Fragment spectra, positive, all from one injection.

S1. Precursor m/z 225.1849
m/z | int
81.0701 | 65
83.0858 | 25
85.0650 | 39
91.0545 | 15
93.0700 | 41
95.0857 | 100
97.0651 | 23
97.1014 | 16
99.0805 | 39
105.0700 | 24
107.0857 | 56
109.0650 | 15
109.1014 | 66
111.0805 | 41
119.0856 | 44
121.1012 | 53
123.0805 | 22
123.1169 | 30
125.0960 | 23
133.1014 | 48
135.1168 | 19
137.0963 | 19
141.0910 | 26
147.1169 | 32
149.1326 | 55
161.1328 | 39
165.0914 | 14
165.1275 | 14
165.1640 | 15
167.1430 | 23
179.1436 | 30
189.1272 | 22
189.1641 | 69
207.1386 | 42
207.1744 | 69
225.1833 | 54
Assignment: Unknown. Elutes at 220 s.

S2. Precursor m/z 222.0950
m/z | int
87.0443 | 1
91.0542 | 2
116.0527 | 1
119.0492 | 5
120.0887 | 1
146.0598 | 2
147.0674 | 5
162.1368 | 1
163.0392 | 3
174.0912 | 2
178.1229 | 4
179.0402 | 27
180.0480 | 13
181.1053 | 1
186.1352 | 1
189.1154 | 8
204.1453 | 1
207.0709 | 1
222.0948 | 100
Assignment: Ion C12H16NOS+, likely [M+H]+ of C12H15NOS; structure open. (p = 0.96). Elutes at 221 s.
Fragment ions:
222.0948: C12H16NOS+ precursor
189.1154: C12H15NO+•
180.0480: C9H10NOS+ loss of C3H6
179.0402: C9H9NOS+•
178.1229: C11H16NO+ loss of CS
174.0912: C11H12NO+ loss of CH4S
147.0674: C9H9NO+•
146.0598: C9H8NO+ loss of C3H8S
119.0492: C8H7O+
91.0542: C7H7+

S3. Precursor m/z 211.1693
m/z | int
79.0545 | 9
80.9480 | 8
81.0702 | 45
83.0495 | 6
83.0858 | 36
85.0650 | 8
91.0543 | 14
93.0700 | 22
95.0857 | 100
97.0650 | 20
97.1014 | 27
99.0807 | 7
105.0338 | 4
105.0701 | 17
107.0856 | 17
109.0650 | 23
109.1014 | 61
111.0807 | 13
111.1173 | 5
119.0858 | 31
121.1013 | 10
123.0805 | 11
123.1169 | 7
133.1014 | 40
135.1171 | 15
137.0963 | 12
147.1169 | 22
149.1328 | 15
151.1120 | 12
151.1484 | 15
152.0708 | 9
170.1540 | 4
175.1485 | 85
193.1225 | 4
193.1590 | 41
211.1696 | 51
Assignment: The ion is C13H23O2+. (p = 1.00). Elutes at 223 s.
Fragment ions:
211.1696: C13H23O2+ precursor
193.1590: C13H21O+ loss of H2O
175.1485: C13H19+ loss of 2 H2O
151.1484: C11H19+ loss of C2H4O2
151.1120: C10H15O+ loss of C3H8O
149.1328: C11H17+ loss of C2H6O2
147.1169: C11H15+ loss of C2H8O2
137.0963: C9H13O+ loss of C4H10O
135.1171: C10H15+ loss of C3H8O2
133.1014: C10H13+ loss of C3H10O2
123.1169: C9H15+ loss of C4H8O2
123.0805: C8H11O+ loss of C5H12O
121.1013: C9H13+ loss of C4H10O2
111.1173: C8H15+
111.0807: C7H11O+
109.1014: C8H13+
109.0650: C7H9O+
107.0856: C8H11+
105.0701: C8H9+
99.0807: C6H11O+
97.1014: C7H13+
97.0650: C6H9O+
95.0857: C7H11+
93.0700: C7H9+
91.0543: C7H7+
85.0650: C5H9O+
83.0858: C6H11+
83.0495: C5H7O+
81.0702: C6H9+
79.0545: C6H7+

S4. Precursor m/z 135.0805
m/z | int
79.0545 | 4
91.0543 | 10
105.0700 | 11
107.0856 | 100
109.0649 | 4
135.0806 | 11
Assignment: The ion is C9H11O+. (p = 1.00). Elutes at 224 s.
Fragment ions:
135.0806: C9H11O+ precursor
109.0649: C7H9O+ loss of C2H2
107.0856: C8H11+ loss of CO
105.0700: C8H9+ loss of CH2O
91.0543: C7H7+ loss of C2H4O

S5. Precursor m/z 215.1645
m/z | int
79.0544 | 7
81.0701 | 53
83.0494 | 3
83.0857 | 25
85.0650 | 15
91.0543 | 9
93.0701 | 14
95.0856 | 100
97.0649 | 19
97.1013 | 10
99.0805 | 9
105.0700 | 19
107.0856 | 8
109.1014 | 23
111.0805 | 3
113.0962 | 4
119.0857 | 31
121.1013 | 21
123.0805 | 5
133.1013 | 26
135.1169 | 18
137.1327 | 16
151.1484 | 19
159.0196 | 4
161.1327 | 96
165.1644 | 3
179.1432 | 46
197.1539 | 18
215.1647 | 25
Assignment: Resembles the [M+H]+ spectrum of 3-Hydroxydecanoic acid (CCCCCCCC(O)CC(=O)O, m/z 189.1485); the precursor differs by +C2H2. (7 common, 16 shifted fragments) So [M+H]+ of C12H22O3. Likely change: C2H2 more (two carbons and a double bond). Treat the relationship as a lead only. Elutes at 224 s.
Fragment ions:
215.1647: C12H23O3+ precursor
179.1432: C12H19O+ loss of 2 H2O
161.1327: C12H17+ loss of 3 H2O
137.1327: C10H17+ loss of C2H6O3
135.1169: C10H15+ loss of C2H8O3
133.1013: C10H13+ loss of C2H10O3
121.1013: C9H13+ loss of C3H10O3
119.0857: C9H11+ loss of C3H12O3
113.0962: C7H13O+
111.0805: C7H11O+
109.1014: C8H13+
107.0856: C8H11+
105.0700: C8H9+
99.0805: C6H11O+
97.1013: C7H13+
97.0649: C6H9O+
95.0856: C7H11+
93.0701: C7H9+
91.0543: C7H7+
85.0650: C5H9O+
83.0857: C6H11+
83.0494: C5H7O+
81.0701: C6H9+
79.0544: C6H7+

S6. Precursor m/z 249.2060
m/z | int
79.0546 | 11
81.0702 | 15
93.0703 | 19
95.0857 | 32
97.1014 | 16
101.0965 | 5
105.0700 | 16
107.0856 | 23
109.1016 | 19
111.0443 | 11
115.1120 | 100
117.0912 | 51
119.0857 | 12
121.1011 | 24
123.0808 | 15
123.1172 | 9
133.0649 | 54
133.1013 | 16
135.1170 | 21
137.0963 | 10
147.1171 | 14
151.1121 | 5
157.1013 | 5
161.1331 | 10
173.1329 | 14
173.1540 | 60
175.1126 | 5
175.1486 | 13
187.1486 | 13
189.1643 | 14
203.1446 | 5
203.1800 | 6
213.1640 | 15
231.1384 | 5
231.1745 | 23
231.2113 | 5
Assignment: Ion C13H29O4+, likely [M+H]+ of C13H28O4; structure open. (p = 0.96). Elutes at 226 s.
Fragment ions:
173.1540: C10H21O2+ loss of C3H8O2
161.1331: C12H17+ loss of CH12O4
151.1121: C10H15O+ loss of C3H14O3
147.1171: C11H15+
135.1170: C10H15+
133.1013: C10H13+
123.1172: C9H15+
123.0808: C8H11O+
121.1011: C9H13+
119.0857: C9H11+
117.0912: C6H13O2+
115.1120: C7H15O+
109.1016: C8H13+
107.0856: C8H11+
105.0700: C8H9+
101.0965: C6H13O+
97.1014: C7H13+
95.0857: C7H11+
93.0703: C7H9+
81.0702: C6H9+
79.0546: C6H7+

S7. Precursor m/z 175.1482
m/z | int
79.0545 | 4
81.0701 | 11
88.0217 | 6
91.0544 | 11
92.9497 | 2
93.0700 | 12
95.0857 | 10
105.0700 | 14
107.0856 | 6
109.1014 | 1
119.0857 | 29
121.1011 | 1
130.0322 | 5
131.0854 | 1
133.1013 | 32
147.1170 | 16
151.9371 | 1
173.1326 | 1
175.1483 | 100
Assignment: The ion is C13H19+. (p = 1.00). Elutes at 226 s.
Fragment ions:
175.1483: C13H19+ precursor
147.1170: C11H15+ loss of C2H4
133.1013: C10H13+ loss of C3H6
131.0854: C10H11+ loss of C3H8
121.1011: C9H13+ loss of C4H6
119.0857: C9H11+ loss of C4H8
109.1014: C8H13+ loss of C5H6
107.0856: C8H11+ loss of C5H8
105.0700: C8H9+ loss of C5H10
95.0857: C7H11+ loss of C6H8
93.0700: C7H9+ loss of C6H10
91.0544: C7H7+ loss of C6H12
81.0701: C6H9+ loss of C7H10
79.0545: C6H7+ loss of C7H12
Ranked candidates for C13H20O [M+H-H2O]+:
2,5,5-trimethyl-1,3,6,7-tetrahydronaphthalen-2-ol, CC1(O)CC=C2C(=CCCC2(C)C)C1 (12%)
CC1=CC2=CC(O)CC(C)(C)C2CC1 (in silico) (3%)
something else (85%)

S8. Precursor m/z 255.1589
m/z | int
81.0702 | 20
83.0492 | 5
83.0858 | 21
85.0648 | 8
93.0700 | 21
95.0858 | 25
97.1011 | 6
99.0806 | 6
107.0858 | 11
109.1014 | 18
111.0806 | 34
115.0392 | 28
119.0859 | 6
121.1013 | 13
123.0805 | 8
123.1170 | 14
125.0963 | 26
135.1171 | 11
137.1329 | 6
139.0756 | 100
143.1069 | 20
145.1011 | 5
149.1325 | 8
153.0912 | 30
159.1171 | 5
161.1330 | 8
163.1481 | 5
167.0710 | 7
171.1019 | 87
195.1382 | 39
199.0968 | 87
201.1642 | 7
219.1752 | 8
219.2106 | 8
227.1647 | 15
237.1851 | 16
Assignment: The ion is C14H23O4+. (p = 0.93). Elutes at 227 s.
Fragment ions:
227.1647: C13H23O3+ loss of CO
199.0968: C10H15O4+ loss of C4H8
195.1382: C12H19O2+ loss of C2H4O2
171.1019: C9H15O3+ loss of C5H8O
167.0710: C9H11O3+ loss of C5H12O
163.1481: C12H19+ loss of C2H4O4
161.1330: C12H17+ loss of C2H6O4
159.1171: C12H15+ loss of C2H8O4
153.0912: C9H13O2+
149.1325: C11H17+
145.1011: C11H13+
143.1069: C8H15O2+
139.0756: C8H11O2+
137.1329: C10H17+
135.1171: C10H15+
125.0963: C8H13O+
123.1170: C9H15+
123.0805: C8H11O+
121.1013: C9H13+
119.0859: C9H11+
115.0392: C5H7O3+
111.0806: C7H11O+
109.1014: C8H13+
107.0858: C8H11+
99.0806: C6H11O+
97.1011: C7H13+
95.0858: C7H11+
93.0700: C7H9+
85.0648: C5H9O+
83.0858: C6H11+
83.0492: C5H7O+
81.0702: C6H9+

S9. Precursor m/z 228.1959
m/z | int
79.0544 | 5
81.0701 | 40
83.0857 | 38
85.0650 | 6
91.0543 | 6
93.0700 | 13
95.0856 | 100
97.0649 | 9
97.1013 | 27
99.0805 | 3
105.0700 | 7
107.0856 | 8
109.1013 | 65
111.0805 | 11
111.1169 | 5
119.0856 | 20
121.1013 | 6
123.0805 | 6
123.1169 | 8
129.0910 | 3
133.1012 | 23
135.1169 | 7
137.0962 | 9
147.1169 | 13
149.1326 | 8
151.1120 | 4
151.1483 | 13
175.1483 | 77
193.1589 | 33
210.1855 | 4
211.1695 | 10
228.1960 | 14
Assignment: The ion is C13H26NO2+. Class: Fatty Acyls. (p = 1.00). Elutes at 228 s.
Fragment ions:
228.1960: C13H26NO2+ precursor
211.1695: C13H23O2+ loss of NH3
193.1589: C13H21O+ loss of H2O + NH3
175.1483: C13H19+ loss of 2 H2O + NH3
151.1483: C11H19+ loss of C2H7NO2
151.1120: C10H15O+ loss of C3H11NO
149.1326: C11H17+ loss of C2H9NO2
147.1169: C11H15+ loss of C2H11NO2
135.1169: C10H15+ loss of C3H11NO2
133.1012: C10H13+ loss of C3H13NO2
123.1169: C9H15+
123.0805: C8H11O+
121.1013: C9H13+
119.0856: C9H11+
111.1169: C8H15+
111.0805: C7H11O+
109.1013: C8H13+
107.0856: C8H11+
105.0700: C8H9+
97.1013: C7H13+
97.0649: C6H9O+
95.0856: C7H11+
93.0700: C7H9+
91.0543: C7H7+
85.0650: C5H9O+
83.0857: C6H11+
81.0701: C6H9+
79.0544: C6H7+

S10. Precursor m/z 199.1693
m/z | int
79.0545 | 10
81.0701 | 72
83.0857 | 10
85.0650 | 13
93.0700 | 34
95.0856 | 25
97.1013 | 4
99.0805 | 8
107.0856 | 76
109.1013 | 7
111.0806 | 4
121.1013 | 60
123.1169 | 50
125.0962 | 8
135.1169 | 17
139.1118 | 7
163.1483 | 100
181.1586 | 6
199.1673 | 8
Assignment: Ion C12H23O2+, likely [M+H]+ of C12H22O2; structure open. (p = 0.83). Elutes at 230 s.
Fragment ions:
199.1673: C12H23O2+ precursor
181.1586: C12H21O+ loss of H2O
163.1483: C12H19+ loss of 2 H2O
139.1118: C9H15O+ loss of C3H8O
135.1169: C10H15+ loss of C2H8O2
125.0962: C8H13O+ loss of C4H10O
123.1169: C9H15+ loss of C3H8O2
121.1013: C9H13+ loss of C3H10O2
109.1013: C8H13+ loss of C4H10O2
107.0856: C8H11+ loss of C4H12O2
99.0805: C6H11O+
97.1013: C7H13+
95.0856: C7H11+
93.0700: C7H9+
85.0650: C5H9O+
83.0857: C6H11+
81.0701: C6H9+
79.0545: C6H7+

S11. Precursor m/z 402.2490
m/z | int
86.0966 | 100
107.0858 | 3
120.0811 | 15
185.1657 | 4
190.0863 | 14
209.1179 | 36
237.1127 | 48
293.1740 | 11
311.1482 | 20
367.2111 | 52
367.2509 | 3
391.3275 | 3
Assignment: The ion is C20H36NO7+. Another ion of the same compound would help confirm this. (p = 0.91). Elutes at 233 s.
Fragment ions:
367.2111: C20H31O6+ loss of H2O + NH3
293.1740: C17H25O4+
209.1179: C12H17O3+
190.0863: C11H12NO2+

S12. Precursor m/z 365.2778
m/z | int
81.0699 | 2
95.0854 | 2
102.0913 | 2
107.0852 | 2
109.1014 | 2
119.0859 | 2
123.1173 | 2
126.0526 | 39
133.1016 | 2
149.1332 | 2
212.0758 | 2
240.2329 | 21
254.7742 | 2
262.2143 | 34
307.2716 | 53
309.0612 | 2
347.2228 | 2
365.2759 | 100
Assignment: Lauramidopropyl betaine, CCCCCCCCCCCC(=O)NCCC[N+](C)(C)CC(=O)[O-] or a close isomer (C19H38N2O3, [M+Na]+). (p = 0.93). Elutes at 236 s.
Fragment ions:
365.2759: C19H38N2NaO3+ precursor
307.2716: C17H36N2NaO+ loss of C2H2O2
262.2143: C15H29NNaO+
240.2329: C15H30NO+
126.0526: C4H9NNaO2+
95.0854: C7H11+
Ranked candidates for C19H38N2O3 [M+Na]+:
Lauramidopropyl betaine, CCCCCCCCCCCC(=O)NCCC[N+](C)(C)CC(=O)[O-] (93%)
something else (7%)

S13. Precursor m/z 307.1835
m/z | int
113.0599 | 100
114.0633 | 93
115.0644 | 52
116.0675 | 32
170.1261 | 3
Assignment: Unknown. Elutes at 236 s.

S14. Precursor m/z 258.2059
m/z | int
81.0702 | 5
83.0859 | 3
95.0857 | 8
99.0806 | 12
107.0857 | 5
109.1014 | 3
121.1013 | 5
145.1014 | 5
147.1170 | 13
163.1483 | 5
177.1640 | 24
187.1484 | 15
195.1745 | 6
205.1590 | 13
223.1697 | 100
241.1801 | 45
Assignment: The ion is C14H28NO3+. (p = 1.00). Elutes at 237 s.
Fragment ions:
241.1801: C14H25O3+ loss of NH3
223.1697: C14H23O2+ loss of H2O + NH3
205.1590: C14H21O+ loss of 2 H2O + NH3
195.1745: C13H23O+ loss of CH5NO2
187.1484: C14H19+ loss of H9NO3
177.1640: C13H21+ loss of CH7NO3
163.1483: C12H19+ loss of C2H9NO3
147.1170: C11H15+
145.1014: C11H13+
121.1013: C9H13+
107.0857: C8H11+
99.0806: C6H11O+
95.0857: C7H11+
81.0702: C6H9+

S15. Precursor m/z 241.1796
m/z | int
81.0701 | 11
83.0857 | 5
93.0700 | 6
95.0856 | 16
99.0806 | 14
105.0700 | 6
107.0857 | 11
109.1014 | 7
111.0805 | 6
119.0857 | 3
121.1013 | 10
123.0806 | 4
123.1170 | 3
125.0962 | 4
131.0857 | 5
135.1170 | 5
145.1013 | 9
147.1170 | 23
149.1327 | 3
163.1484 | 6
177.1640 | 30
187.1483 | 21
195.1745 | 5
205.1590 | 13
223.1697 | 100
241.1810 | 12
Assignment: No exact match. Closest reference: FA 18:2;O ([M+H]+ 297.2424), shifted by -56.0626 (-C4H8). 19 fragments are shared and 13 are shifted. Formula C14H24O3, [M+H]+. Suggests C4H8 fewer (shorter chain). The link is tentative. Co-elutes with S14, which gives this ion as a fragment: possibly formed in the source. Elutes at 237 s.
Fragment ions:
241.1810: C14H25O3+ precursor
223.1697: C14H23O2+ loss of H2O
205.1590: C14H21O+ loss of 2 H2O
195.1745: C13H23O+ loss of CH2O2
187.1483: C14H19+ loss of 3 H2O
177.1640: C13H21+ loss of CH2O2 + H2O
163.1484: C12H19+ loss of C2H6O3
149.1327: C11H17+ loss of C3H8O3
147.1170: C11H15+ loss of C3H10O3
145.1013: C11H13+ loss of C3H12O3
135.1170: C10H15+
131.0857: C10H11+
125.0962: C8H13O+
123.1170: C9H15+
123.0806: C8H11O+
121.1013: C9H13+
119.0857: C9H11+
111.0805: C7H11O+
109.1014: C8H13+
107.0857: C8H11+
105.0700: C8H9+
99.0806: C6H11O+
95.0856: C7H11+
93.0700: C7H9+
83.0857: C6H11+
81.0701: C6H9+

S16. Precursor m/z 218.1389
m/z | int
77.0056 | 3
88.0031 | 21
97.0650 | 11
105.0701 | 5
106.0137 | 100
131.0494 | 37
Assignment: The ion is C10H20NO4+. (p = 0.99). Elutes at 240 s.
Fragment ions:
106.0137: C2H4NO4+
105.0701: C8H9+
97.0650: C6H9O+
88.0031: C2H2NO3+

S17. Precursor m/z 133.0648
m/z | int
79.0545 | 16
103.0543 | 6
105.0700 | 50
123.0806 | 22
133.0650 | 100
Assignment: The ion is C9H9O+. (p = 1.00). Elutes at 244 s.
Fragment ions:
133.0650: C9H9O+ precursor
105.0700: C8H9+ loss of CO
103.0543: C8H7+ loss of CH2O
79.0545: C6H7+ loss of C3H2O

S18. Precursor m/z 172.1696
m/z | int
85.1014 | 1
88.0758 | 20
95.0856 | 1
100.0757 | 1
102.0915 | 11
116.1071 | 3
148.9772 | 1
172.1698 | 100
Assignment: Ion C10H22NO+, likely [M+H]+ of C10H21NO; structure open. (p = 1.00). Elutes at 244 s.
Fragment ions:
172.1698: C10H22NO+ precursor
116.1071: C6H14NO+ loss of C4H8
102.0915: C5H12NO+ loss of C5H10
88.0758: C4H10NO+ loss of C6H12
85.1014: C6H13+ loss of C4H9NO
Ranked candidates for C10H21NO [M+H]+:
Decanamide, CCCCCCCCCC(N)=O (20%)
something else (80%)

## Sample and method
Organism or sample type: Homo sapiens
Acquired on: Q Exactive
Study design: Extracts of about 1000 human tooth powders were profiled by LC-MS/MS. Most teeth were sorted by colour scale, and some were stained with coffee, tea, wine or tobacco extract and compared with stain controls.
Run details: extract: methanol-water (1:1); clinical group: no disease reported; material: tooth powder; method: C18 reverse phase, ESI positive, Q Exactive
Title: phase2 1000 teeth
MassIVE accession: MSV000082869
